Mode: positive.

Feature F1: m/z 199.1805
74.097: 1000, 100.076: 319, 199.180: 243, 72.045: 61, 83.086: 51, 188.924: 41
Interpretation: Likely formula C11H22N2O ([M+H]+, ion C11H23N2O+). Class: Organic carbonic acids and derivatives. Estimated probability 0.96. Retention 1.0 min.
Candidates for C11H22N2O [M+H]+, with the chance of each: 3-cyclohexyl-1,1-diethylurea, CCN(CC)C(=O)NC1CCCCC1, p=0.20; none of these, p=0.80

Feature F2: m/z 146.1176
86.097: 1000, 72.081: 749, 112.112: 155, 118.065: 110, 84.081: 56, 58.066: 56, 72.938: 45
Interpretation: Ion formula C7H16NO2+; adduct and structure open. Class: Carboxylic acids and derivatives. Estimated probability 1.00. Retention 1.0 min.

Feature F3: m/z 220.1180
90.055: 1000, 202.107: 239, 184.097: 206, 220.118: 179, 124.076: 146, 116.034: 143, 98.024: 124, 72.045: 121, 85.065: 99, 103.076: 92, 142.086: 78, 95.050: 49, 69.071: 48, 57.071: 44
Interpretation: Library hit: pantothenic acid; C9H17NO5; [M+H]+; O=C(O)CCNC(=O)C(O)C(C)(C)CO. Regioisomers cannot be ruled out by MS2. Compound class: Organic oxygen compounds > Organooxygen compounds. Retention 1.1 min.

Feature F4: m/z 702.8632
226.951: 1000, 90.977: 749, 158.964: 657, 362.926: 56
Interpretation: Unassigned. Retention 0.6 min.

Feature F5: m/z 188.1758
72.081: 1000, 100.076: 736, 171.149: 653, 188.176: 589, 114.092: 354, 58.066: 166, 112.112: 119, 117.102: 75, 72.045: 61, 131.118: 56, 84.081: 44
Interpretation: [M+H]+ of C9H21N3O: N8-Acetylspermidine, CC(=O)NCCCCNCCCN. Class: Carboximidic acids and derivatives. Estimated probability 0.95. Retention 0.7 min.
Candidates for C9H21N3O [M+H]+, with the chance of each: N8-Acetylspermidine, CC(=O)NCCCCNCCCN, p=0.95; none of these, p=0.05

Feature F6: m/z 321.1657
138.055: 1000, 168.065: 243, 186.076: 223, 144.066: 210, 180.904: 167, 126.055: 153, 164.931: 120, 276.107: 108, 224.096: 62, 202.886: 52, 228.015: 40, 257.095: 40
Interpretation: Ion formula C13H25N2O7+; adduct and structure open. Class: Organooxygen compounds. Estimated probability 1.00. Retention 1.0 min.

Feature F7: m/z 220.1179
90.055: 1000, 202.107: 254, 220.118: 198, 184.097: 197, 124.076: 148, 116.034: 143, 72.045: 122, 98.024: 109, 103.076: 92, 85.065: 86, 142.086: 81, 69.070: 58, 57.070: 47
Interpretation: Fragment formulas: 202.107 C9H16NO4+, 184.097 C9H14NO3+, 124.076 C7H10NO+, 90.055 C3H8NO2+. Putatively pantothenic acid (C9H17NO5, [M+H]+): CC(C)(CO)C(O)C(=O)NCCC(=O)O Isomers are not excluded. Retention 0.9 min.

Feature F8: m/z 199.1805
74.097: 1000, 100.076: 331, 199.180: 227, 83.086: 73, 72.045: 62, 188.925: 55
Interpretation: Peaks explained: 100.076 C5H10NO+, 83.086 C6H11+, 74.097 C4H12N+, 72.045 C3H6NO+. Likely formula C11H22N2O ([M+H]+, ion C11H23N2O+). Class: Organic carbonic acids and derivatives. Estimated probability 0.96. Retention 1.1 min.
Candidates for C11H22N2O [M+H]+, with the chance of each: 3-cyclohexyl-1,1-diethylurea, CCN(CC)C(=O)NC1CCCCC1, p=0.20; none of these, p=0.80

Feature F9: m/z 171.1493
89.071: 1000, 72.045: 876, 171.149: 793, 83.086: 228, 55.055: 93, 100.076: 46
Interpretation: Likely formula C9H18N2O ([M+H]+, ion C9H19N2O+). Estimated probability 0.90. Retention 1.1 min.
Candidates for C9H18N2O [M+H]+, with the chance of each: 3-Cyclohexyl-1,1-dimethylurea, CN(C)C(=O)NC1CCCCC1, p=0.28; none of these, p=0.72

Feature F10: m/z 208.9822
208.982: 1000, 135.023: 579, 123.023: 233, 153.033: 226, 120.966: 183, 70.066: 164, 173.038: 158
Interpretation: Not annotated. Retention 1.0 min.

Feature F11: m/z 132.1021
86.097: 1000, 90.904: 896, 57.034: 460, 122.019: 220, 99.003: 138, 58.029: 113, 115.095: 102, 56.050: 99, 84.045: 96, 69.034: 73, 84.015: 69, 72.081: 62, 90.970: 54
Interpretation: Likely formula C6H13NO2 ([M+H]+, ion C6H14NO2+). Class: Carboxylic acids and derivatives. Estimated probability 0.97. Retention 1.3 min.
Candidates for C6H13NO2 [M+H]+, with the chance of each: Leucine, CC(C)CC(N)C(=O)O, p=0.21; Isoleucine, CCC(C)C(N)C(=O)O, p=0.08; none of these, p=0.71

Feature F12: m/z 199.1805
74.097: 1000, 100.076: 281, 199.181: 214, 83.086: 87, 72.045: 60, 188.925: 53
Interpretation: Likely formula C11H22N2O ([M+H]+, ion C11H23N2O+). Estimated probability 0.96. Retention 1.3 min.
Candidates for C11H22N2O [M+H]+, with the chance of each: 3-cyclohexyl-1,1-diethylurea, CCN(CC)C(=O)NC1CCCCC1, p=0.20; none of these, p=0.80

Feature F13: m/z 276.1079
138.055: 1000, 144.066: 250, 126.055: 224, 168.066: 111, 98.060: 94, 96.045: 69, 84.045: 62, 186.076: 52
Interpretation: Ion formula C11H18NO7+; adduct and structure open. Class: Organooxygen compounds. Estimated probability 1.00. Retention 1.2 min.

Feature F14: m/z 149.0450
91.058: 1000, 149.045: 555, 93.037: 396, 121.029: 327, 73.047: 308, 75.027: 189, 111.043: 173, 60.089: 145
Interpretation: No annotation. Retention 0.6 min.

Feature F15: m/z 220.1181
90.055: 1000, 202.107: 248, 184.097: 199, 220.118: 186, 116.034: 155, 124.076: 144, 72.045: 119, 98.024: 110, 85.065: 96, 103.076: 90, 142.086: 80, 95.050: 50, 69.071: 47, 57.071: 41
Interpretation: Main product ions: 202.107 C9H16NO4+, 184.097 C9H14NO3+, 124.076 C7H10NO+, 116.034 C4H6NO3+, 90.055 C3H8NO2+, 72.045 C3H6NO+. Neutral formula C9H17NO5 ([M+H]+); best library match pantothenic acid, SMILES CC(C)(CO)C(O)C(=O)NCCC(=O)O. A positional isomer or stereoisomer could give the same spectrum. Compound class: Organic oxygen compounds > Organooxygen compounds. Retention 1.2 min.

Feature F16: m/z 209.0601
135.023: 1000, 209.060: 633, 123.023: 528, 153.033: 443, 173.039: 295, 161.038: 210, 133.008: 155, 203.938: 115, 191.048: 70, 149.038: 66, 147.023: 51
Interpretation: Unknown. Retention 0.6 min.

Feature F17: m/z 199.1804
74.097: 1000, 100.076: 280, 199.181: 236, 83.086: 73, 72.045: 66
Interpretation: Likely formula C11H22N2O ([M+H]+, ion C11H23N2O+). Class: Organic carbonic acids and derivatives. Estimated probability 0.96. Retention 0.9 min.
Candidates for C11H22N2O [M+H]+, with the chance of each: 3-cyclohexyl-1,1-diethylurea, CCN(CC)C(=O)NC1CCCCC1, p=0.20; none of these, p=0.80

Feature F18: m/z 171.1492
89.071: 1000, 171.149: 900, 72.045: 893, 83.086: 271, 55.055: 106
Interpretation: Peaks explained: 89.071 C3H9N2O+, 83.086 C6H11+, 72.045 C3H6NO+, 55.055 C4H7+. Likely formula C9H18N2O ([M+H]+, ion C9H19N2O+). Estimated probability 0.90. Retention 1.3 min.
Candidates for C9H18N2O [M+H]+, with the chance of each: 3-Cyclohexyl-1,1-dimethylurea, CN(C)C(=O)NC1CCCCC1, p=0.28; none of these, p=0.72

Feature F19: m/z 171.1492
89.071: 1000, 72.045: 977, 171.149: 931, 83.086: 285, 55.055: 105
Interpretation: Likely formula C9H18N2O ([M+H]+, ion C9H19N2O+). Estimated probability 0.91. Retention 0.5 min.
Candidates for C9H18N2O [M+H]+, with the chance of each: 3-Cyclohexyl-1,1-dimethylurea, CN(C)C(=O)NC1CCCCC1, p=0.28; none of these, p=0.72

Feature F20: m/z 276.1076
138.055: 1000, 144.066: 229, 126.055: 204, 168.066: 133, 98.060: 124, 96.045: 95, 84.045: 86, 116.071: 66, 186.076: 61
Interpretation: Ion formula C11H18NO7+; adduct and structure open. Class: Organooxygen compounds. Estimated probability 1.00. Retention 1.3 min.

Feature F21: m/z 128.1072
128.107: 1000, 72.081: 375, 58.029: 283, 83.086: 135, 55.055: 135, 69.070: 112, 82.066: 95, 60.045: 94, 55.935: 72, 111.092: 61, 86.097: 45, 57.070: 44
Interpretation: Main product ions: 83.086 C6H11+, 72.081 C4H10N+, 58.029 C2H4NO+. Ion formula C7H14NO+; adduct and structure open. Estimated probability 0.97. Retention 1.2 min.

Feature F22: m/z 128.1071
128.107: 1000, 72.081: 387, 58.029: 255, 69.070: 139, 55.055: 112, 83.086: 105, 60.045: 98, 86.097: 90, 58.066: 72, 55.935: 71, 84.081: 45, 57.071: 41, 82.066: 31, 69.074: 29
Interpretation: Peaks explained: 72.081 C4H10N+, 58.029 C2H4NO+. Ion formula C7H14NO+; adduct and structure open. Estimated probability 0.97. Retention 1.0 min.

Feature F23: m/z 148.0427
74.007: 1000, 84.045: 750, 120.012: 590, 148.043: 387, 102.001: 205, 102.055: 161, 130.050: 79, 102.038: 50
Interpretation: Ion formula C5H10NO2S+; adduct and structure open. Estimated probability 0.94. Retention 0.8 min.

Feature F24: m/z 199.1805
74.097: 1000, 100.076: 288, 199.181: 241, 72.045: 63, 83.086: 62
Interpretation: Likely formula C11H22N2O ([M+H]+, ion C11H23N2O+). Estimated probability 0.96. Retention 0.5 min.
Candidates for C11H22N2O [M+H]+, with the chance of each: 3-cyclohexyl-1,1-diethylurea, CCN(CC)C(=O)NC1CCCCC1, p=0.20; none of these, p=0.80

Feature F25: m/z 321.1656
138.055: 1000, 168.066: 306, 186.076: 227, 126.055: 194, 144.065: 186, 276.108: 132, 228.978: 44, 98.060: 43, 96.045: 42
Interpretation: Ion formula C13H25N2O7+; adduct and structure open. Class: Organooxygen compounds. Estimated probability 1.00. Retention 1.1 min.

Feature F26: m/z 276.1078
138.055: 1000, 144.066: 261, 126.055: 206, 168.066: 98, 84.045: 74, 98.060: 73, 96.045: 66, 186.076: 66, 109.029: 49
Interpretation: Ion formula C11H18NO7+; adduct and structure open. Class: Organooxygen compounds. Estimated probability 1.00. Retention 0.9 min.

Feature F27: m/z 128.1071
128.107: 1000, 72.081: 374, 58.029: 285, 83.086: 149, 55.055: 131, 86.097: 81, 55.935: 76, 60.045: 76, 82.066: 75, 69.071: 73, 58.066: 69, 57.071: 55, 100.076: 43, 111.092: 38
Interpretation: Ion formula C7H14NO+; adduct and structure open. Estimated probability 0.97. Retention 0.5 min.

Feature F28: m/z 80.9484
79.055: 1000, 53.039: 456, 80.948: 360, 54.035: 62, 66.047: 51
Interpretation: Not annotated. Retention 1.0 min.

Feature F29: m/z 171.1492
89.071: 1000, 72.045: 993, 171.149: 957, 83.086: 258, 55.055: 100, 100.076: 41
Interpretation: Main product ions: 89.071 C3H9N2O+, 83.086 C6H11+, 72.045 C3H6NO+. Likely formula C9H18N2O ([M+H]+, ion C9H19N2O+). Estimated probability 0.91. Retention 1.2 min.
Candidates for C9H18N2O [M+H]+, with the chance of each: 3-Cyclohexyl-1,1-dimethylurea, CN(C)C(=O)NC1CCCCC1, p=0.28; none of these, p=0.72

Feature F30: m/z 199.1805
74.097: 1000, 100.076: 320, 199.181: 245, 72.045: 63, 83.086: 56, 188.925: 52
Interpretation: Fragment formulas: 100.076 C5H10NO+, 83.086 C6H11+, 74.097 C4H12N+, 72.045 C3H6NO+. Likely formula C11H22N2O ([M+H]+, ion C11H23N2O+). Class: Organic carbonic acids and derivatives. Estimated probability 0.96. Retention 1.2 min.
Candidates for C11H22N2O [M+H]+, with the chance of each: 3-cyclohexyl-1,1-diethylurea, CCN(CC)C(=O)NC1CCCCC1, p=0.20; none of these, p=0.80

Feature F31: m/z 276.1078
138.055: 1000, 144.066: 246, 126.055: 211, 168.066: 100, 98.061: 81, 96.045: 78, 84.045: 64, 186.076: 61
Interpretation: Ion formula C11H18NO7+; adduct and structure open. Class: Organooxygen compounds. Estimated probability 1.00. Retention 1.0 min.

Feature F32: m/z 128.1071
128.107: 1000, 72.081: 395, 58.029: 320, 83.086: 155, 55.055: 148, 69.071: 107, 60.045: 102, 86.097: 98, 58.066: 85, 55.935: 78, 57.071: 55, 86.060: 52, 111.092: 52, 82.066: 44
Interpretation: Ion formula C7H14NO+; adduct and structure open. Estimated probability 0.97. Retention 1.3 min.

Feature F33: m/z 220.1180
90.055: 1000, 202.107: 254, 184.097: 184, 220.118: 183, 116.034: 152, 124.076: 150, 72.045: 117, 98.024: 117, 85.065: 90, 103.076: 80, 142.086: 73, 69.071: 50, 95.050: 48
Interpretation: Main product ions: 202.107 C9H16NO4+, 90.055 C3H8NO2+. [M+H]+, C9H17NO5, CC(C)(CO)C(O)C(=O)NCCC(=O)O, pantothenic acid [level 2]. Class: Organic oxygen compounds > Organooxygen compounds. Retention 1.0 min.

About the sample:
Organism: Escherichia coli
MS platform: Q Exactive HF
Preparation in this study: Cells extracted with 20% or 80% methanol; LC-MS/MS on a Q Exactive HF.
Genotype: cutA deletion
Extract: 80% methanol
Data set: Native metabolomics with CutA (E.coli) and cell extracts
